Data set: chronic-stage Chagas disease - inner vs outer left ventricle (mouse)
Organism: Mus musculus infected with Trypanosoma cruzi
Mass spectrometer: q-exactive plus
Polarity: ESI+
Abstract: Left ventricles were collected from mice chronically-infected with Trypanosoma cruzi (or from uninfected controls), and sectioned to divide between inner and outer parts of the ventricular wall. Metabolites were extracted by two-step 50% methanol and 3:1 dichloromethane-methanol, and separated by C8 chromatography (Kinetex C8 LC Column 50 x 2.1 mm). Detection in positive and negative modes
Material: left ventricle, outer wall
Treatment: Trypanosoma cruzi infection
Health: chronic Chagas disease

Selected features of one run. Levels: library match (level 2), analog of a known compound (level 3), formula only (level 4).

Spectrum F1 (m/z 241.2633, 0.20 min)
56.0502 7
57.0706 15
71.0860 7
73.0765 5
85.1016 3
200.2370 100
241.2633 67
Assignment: The ion is C15H33N2+.
Annotated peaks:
56.0502 = C3H6N+
57.0706 = C4H9+
71.0860 = C5H11+
73.0765 = C3H9N2+
200.2370 = C13H30N+
241.2633 = C15H33N2+ precursor

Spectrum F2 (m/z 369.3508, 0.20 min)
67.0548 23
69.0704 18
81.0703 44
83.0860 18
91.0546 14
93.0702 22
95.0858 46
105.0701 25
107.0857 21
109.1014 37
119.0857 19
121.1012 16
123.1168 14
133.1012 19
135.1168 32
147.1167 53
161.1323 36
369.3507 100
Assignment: The ion is C27H45+.
Annotated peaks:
67.0548 = C5H7+
69.0704 = C5H9+
81.0703 = C6H9+
83.0860 = C6H11+
91.0546 = C7H7+
93.0702 = C7H9+
95.0858 = C7H11+
105.0701 = C8H9+
107.0857 = C8H11+
109.1014 = C8H13+
119.0857 = C9H11+
121.1012 = C9H13+
123.1168 = C9H15+
135.1168 = C10H15+
147.1167 = C11H15+
161.1323 = C12H17+
369.3507 = C27H45+ precursor

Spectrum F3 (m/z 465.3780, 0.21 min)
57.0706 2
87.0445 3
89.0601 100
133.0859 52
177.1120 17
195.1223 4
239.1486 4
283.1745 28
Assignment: Ion C25H53O7+, likely [M+H]+ of C25H52O7; structure open.
Structure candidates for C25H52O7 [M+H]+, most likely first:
CCCCCCCCCCCCCOCCOCCOCCOCCOCCOCCO: 0.18
CCCCCCCCCCCC(C)OCCOCCOCCOCCOCCOCCO (in silico): 0.09
none of these: 0.73
Annotated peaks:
195.1223 = C8H19O5+
239.1486 = C10H23O6+
283.1745 = C12H27O7+

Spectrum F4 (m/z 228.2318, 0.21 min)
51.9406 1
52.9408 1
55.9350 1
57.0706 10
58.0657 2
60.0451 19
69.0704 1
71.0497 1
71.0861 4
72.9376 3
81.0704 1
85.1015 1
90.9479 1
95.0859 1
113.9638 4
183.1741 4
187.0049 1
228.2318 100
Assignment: The ion is C14H30NO+.
Annotated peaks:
57.0706 = C4H9+
58.0657 = C3H8N+
60.0451 = C2H6NO+
69.0704 = C5H9+
71.0497 = C4H7O+
71.0861 = C5H11+
81.0704 = C6H9+
85.1015 = C6H13+
95.0859 = C7H11+
183.1741 = C12H23O+
228.2318 = C14H30NO+ precursor

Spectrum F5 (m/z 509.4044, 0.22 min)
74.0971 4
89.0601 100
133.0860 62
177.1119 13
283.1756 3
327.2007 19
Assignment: Ion C27H57O8+, likely [M+H]+ of C27H56O8; structure open. Class: Organooxygen compounds.
Structure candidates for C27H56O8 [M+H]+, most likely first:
CCCCCCCCCCCCCOCCOCCOCCOCCOCCOCCOCCO: 0.17
CCCCCCCCCCCC(C)OCCOCCOCCOCCOCCOCCOCCO (in silico): 0.08
CC(C)CCCCCCCCCCOCCOCCOCCOCCOCCOCCOCCO: 0.04
none of these: 0.71
Annotated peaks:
327.2007 = C14H31O8+

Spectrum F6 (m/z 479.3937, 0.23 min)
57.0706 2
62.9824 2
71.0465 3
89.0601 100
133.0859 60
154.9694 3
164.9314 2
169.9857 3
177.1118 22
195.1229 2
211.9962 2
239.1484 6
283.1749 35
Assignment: Ion C26H55O7+, likely [M+H]+ of C26H54O7; structure open.
Structure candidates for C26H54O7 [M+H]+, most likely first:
3,6,9,12,15,18-Hexaoxadotriacontan-1-ol, CCCCCCCCCCCCCCOCCOCCOCCOCCOCCOCCO: 0.29
CCCCCCCCCCCCC(C)OCCOCCOCCOCCOCCOCCO (in silico): 0.05
none of these: 0.66
Annotated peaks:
239.1484 = C10H23O6+
283.1749 = C12H27O7+

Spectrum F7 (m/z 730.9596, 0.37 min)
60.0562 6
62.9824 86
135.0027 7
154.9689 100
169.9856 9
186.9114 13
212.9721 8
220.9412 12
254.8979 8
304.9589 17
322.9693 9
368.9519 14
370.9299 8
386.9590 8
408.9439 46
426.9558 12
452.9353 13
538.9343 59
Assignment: Unknown.

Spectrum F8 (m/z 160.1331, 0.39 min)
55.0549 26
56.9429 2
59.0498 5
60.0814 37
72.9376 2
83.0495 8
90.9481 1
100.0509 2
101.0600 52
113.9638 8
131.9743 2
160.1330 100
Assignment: The ion is C8H18NO2+.
Annotated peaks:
55.0549 = C4H7+
59.0498 = C3H7O+
60.0814 = C3H10N+
83.0495 = C5H7O+
101.0600 = C5H9O2+
160.1330 = C8H18NO2+ precursor

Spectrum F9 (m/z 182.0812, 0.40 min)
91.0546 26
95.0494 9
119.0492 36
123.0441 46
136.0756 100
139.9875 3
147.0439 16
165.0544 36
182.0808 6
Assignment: The ion is C9H12NO3+. Class: Carboxylic acids and derivatives.
Annotated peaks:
91.0546 = C7H7+
95.0494 = C6H7O+
119.0492 = C8H7O+
123.0441 = C7H7O2+
136.0756 = C8H10NO+
147.0439 = C9H7O2+
165.0544 = C9H9O3+
182.0808 = C9H12NO3+ precursor

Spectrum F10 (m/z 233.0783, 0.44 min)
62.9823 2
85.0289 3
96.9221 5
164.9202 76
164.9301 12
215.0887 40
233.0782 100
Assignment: No annotation.

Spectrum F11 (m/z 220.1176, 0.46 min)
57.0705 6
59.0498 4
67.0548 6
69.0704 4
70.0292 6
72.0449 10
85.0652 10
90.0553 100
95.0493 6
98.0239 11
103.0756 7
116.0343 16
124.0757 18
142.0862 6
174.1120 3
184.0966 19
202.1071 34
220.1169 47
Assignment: C9H17NO5, seen as [M+H]+. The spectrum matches pantothenic acid, C(=O)(NCCC(=O)O)C(O)C(C)(C)CO (MSI level 2).
Annotated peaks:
57.0705 = C4H9+
59.0498 = C3H7O+
67.0548 = C5H7+
69.0704 = C5H9+
70.0292 = C3H4NO+
72.0449 = C3H6NO+
85.0652 = C5H9O+
90.0553 = C3H8NO2+
95.0493 = C6H7O+
98.0239 = C4H4NO2+
103.0756 = C5H11O2+ from *C(O)C(C)(C)CO
116.0343 = C4H6NO3+ from *C(=O)NCCC(=O)O
124.0757 = C7H10NO+
142.0862 = C7H12NO2+
174.1120 = C8H16NO3+
184.0966 = C9H14NO3+
202.1071 = C9H16NO4+
220.1169 = C9H18NO5+ precursor

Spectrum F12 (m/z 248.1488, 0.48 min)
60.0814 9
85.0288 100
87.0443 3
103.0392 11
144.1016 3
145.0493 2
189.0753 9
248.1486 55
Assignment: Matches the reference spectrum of CAR 4:0;O: C11H21NO5, ion [M+H]+.
Annotated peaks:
60.0814 = C3H10N+
85.0288 = C4H5O2+
103.0392 = C4H7O3+
144.1016 = C7H14NO2+
189.0753 = C8H13O5+
248.1486 = C11H22NO5+ precursor

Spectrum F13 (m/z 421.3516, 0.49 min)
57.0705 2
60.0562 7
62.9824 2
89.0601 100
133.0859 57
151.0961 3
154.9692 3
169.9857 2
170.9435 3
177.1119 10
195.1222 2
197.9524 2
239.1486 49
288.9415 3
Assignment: Ion C23H49O6+, likely [M+H]+ of C23H48O6; structure open.
Structure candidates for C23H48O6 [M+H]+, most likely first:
2-[2-[2-[2-(2-tridecoxyethoxy)ethoxy]ethoxy]ethoxy]ethanol, CCCCCCCCCCCCCOCCOCCOCCOCCOCCO: 0.16
CCCCCCCCCCCC(C)OCCOCCOCCOCCOCCO (in silico): 0.08
none of these: 0.76
Annotated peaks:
239.1486 = C10H23O6+

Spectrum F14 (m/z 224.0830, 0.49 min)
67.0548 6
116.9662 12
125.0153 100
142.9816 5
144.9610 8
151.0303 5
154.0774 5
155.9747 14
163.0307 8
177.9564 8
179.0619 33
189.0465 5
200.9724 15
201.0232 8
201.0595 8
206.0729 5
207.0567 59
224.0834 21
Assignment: The ion is C12H15ClNO+. Class: Benzene and substituted derivatives.
Annotated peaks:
67.0548 = C5H7+
125.0153 = C7H6Cl+
151.0303 = C9H8Cl+
163.0307 = C10H8Cl+
179.0619 = C11H12Cl+
189.0465 = C12H10Cl+
206.0729 = C12H13ClN+
207.0567 = C12H12ClO+
224.0834 = C12H15ClNO+ precursor

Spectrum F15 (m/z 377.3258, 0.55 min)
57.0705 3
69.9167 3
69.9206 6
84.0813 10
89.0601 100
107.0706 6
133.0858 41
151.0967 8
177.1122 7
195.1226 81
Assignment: Ion C21H45O5+, likely [M+H]+ of C21H44O5; structure open.
Structure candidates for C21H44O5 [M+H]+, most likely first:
2-[2-[2-(2-tridecoxyethoxy)ethoxy]ethoxy]ethanol, CCCCCCCCCCCCCOCCOCCOCCOCCO: 0.46
2-[2-[2-[2-(11-methyldodecoxy)ethoxy]ethoxy]ethoxy]ethanol, CC(C)CCCCCCCCCCOCCOCCOCCOCCO: 0.03
none of these: 0.51
Annotated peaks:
107.0706 = C4H11O3+
151.0967 = C6H15O4+
195.1226 = C8H19O5+

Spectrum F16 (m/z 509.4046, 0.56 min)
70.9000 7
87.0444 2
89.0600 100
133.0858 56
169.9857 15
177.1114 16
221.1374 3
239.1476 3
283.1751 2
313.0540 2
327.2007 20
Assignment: Ion C27H57O8+, likely [M+H]+ of C27H56O8; structure open.
Structure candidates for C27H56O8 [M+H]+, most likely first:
CCCCCCCCCCCCCOCCOCCOCCOCCOCCOCCOCCO: 0.17
CCCCCCCCCCCC(C)OCCOCCOCCOCCOCCOCCOCCO (in silico): 0.08
CC(C)CCCCCCCCCCOCCOCCOCCOCCOCCOCCOCCO: 0.04
none of these: 0.71
Annotated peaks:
327.2007 = C14H31O8+

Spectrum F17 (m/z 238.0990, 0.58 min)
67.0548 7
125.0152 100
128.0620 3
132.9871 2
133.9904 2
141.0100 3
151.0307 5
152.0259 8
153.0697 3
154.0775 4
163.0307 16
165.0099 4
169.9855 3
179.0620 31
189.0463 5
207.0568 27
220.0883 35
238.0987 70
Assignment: [M+H]+ of Ketamine (C13H16ClNO); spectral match. C1(=O)CCCCC1(NC)c1ccccc1Cl.
Annotated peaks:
67.0548 = C5H7+
125.0152 = C7H6Cl+ chlorobenzyl
141.0100 = C7H6ClO+
151.0307 = C9H8Cl+
152.0259 = C8H7ClN+
163.0307 = C10H8Cl+
165.0099 = C9H6ClO+
179.0620 = C11H12Cl+
189.0463 = C12H10Cl+
207.0568 = C12H12ClO+
220.0883 = C13H15ClN+
238.0987 = C13H17ClNO+ precursor

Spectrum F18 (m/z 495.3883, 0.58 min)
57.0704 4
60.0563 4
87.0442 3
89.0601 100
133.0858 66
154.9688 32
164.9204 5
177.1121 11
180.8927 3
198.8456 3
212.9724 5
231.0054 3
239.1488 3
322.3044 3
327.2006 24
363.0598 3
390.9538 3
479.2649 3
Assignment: Ion C26H55O8+, likely [M+H]+ of C26H54O8; structure open.
Structure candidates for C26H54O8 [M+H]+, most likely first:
Dodecylheptaglycol, CCCCCCCCCCCCOCCOCCOCCOCCOCCOCCOCCO: 0.36
CCCCCCCC(CCCC)OCCOCCOCCOCCOCCOCCOCCO: 0.04
CCCCCCCCCCC(C)OCCOCCOCCOCCOCCOCCOCCO (in silico): 0.03
none of these: 0.57
Annotated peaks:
89.0601 = C4H9O2+
327.2006 = C14H31O8+

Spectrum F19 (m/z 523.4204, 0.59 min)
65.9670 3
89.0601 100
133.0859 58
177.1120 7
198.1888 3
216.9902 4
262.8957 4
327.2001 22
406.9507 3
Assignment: Ion C28H59O8+, likely [M+H]+ of C28H58O8; structure open.
Structure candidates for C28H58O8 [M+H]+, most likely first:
CCCCCCCCCCCCCCOCCOCCOCCOCCOCCOCCOCCO: 0.30
none of these: 0.70

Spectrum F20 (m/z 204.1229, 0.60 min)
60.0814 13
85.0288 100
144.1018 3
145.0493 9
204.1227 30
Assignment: The ion is C9H18NO4+.
Annotated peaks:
60.0814 = C3H10N+
85.0288 = C4H5O2+
145.0493 = C6H9O4+
204.1227 = C9H18NO4+ precursor

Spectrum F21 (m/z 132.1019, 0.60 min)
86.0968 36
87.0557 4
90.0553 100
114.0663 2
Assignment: Ion C6H14NO2+, likely [M+H]+ of C6H13NO2; structure open. Class: Carboxylic acids and derivatives.
Structure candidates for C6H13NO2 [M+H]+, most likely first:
2-(propan-2-ylamino)propanoic acid, CC(C)NC(C)C(=O)O: 0.06
Leucine, CC(C)CC(N)C(=O)O: 0.05
none of these: 0.89
Annotated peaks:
86.0968 = C5H12N+
90.0553 = C3H8NO2+

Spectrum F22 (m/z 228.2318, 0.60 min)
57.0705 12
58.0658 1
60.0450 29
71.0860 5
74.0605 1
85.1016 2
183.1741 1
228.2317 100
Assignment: Ion C14H30NO+, likely [M+H]+ of C14H29NO; structure open.
Structure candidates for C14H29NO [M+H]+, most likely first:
N-dodecylacetamide, CCCCCCCCCCCCNC(C)=O: 0.32
none of these: 0.68
Annotated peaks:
57.0705 = C4H9+
60.0450 = C2H6NO+
71.0860 = C5H11+
85.1016 = C6H13+
183.1741 = C12H23O+
228.2317 = C14H30NO+ precursor

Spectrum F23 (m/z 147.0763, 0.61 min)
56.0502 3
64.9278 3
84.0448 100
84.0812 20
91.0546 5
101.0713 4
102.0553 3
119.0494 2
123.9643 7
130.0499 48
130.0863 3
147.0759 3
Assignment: Level 2: Glutamine | C5H10N2O3 | [M+H]+ | N=C(O)CCC(N)C(=O)O.
Annotated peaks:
56.0502 = C3H6N+
84.0448 = C4H6NO+
101.0713 = C4H9N2O+
102.0553 = C4H8NO2+
130.0499 = C5H8NO3+
147.0759 = C5H11N2O3+ precursor

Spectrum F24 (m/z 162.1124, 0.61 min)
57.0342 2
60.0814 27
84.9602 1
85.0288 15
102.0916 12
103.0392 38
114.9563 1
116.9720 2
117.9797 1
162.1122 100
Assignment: The ion is C7H16NO3+.
Annotated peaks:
57.0342 = C3H5O+
60.0814 = C3H10N+
85.0288 = C4H5O2+
102.0916 = C5H12NO+
103.0392 = C4H7O3+
162.1122 = C7H16NO3+ precursor

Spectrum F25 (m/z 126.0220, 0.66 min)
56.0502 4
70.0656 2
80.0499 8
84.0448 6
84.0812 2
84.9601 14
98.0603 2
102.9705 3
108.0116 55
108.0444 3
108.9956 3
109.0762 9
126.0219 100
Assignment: [M+H]+ of C2H7NO3S: Taurine, NCCS(=O)(=O)O, or an isomer much like it.
Structure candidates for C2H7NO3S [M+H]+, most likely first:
Taurine, NCCS(=O)(=O)O: 0.48
none of these: 0.52
Annotated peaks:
108.0116 = C2H6NO2S+
108.9956 = C2H5O3S+
126.0219 = C2H8NO3S+ precursor

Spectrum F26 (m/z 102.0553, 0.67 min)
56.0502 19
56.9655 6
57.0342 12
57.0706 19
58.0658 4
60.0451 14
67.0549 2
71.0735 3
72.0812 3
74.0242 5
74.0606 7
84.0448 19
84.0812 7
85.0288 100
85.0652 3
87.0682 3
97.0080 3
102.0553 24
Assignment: Ion C4H8NO2+, likely [M+H]+ of C4H7NO2; structure open.
Structure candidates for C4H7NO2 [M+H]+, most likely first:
Homoserine lactone, NC1CCOC1=O: 0.13
4-aminooxolan-2-one, NC1COC(=O)C1: 0.04
Acetoacetamide, CC(=O)CC(N)=O: 0.03
5-aminooxolan-2-one, NC1CCC(=O)O1: 0.03
none of these: 0.77
Annotated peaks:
56.0502 = C3H6N+
57.0342 = C3H5O+
60.0451 = C2H6NO+
74.0242 = C2H4NO2+
74.0606 = C3H8NO+
84.0448 = C4H6NO+
85.0288 = C4H5O2+
102.0553 = C4H8NO2+ precursor

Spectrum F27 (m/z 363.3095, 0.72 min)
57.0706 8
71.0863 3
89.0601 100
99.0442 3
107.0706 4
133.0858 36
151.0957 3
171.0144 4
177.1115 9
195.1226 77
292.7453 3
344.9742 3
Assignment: Ion C20H43O5+, likely [M+H]+ of C20H42O5; structure open. Class: Organooxygen compounds.
Structure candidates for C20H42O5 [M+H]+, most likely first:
3,6,9,12-Tetraoxatetracosan-1-ol, CCCCCCCCCCCCOCCOCCOCCOCCO: 0.30
2-[2-[2-(2-dodecan-2-yloxyethoxy)ethoxy]ethoxy]ethanol, CCCCCCCCCCC(C)OCCOCCOCCOCCO: 0.08
none of these: 0.62
Annotated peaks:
57.0706 = C4H9+
107.0706 = C4H11O3+
195.1226 = C8H19O5+

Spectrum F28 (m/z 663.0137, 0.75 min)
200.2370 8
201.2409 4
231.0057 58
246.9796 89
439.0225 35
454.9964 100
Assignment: Unassigned.

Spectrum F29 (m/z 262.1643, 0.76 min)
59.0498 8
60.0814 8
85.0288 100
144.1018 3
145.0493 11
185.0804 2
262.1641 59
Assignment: Fragments are those of a acylcarnitine. Mass fits CAR 5:0;O, C12H23NO5, as [M+H]+. Only the carbons, unsaturation and extra oxygens of the chain are known.
Annotated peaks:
59.0498 = C3H7O+
60.0814 = C3H10N+
85.0288 = C4H5O2+
145.0493 = C6H9O4+
262.1641 = C12H24NO5+ precursor
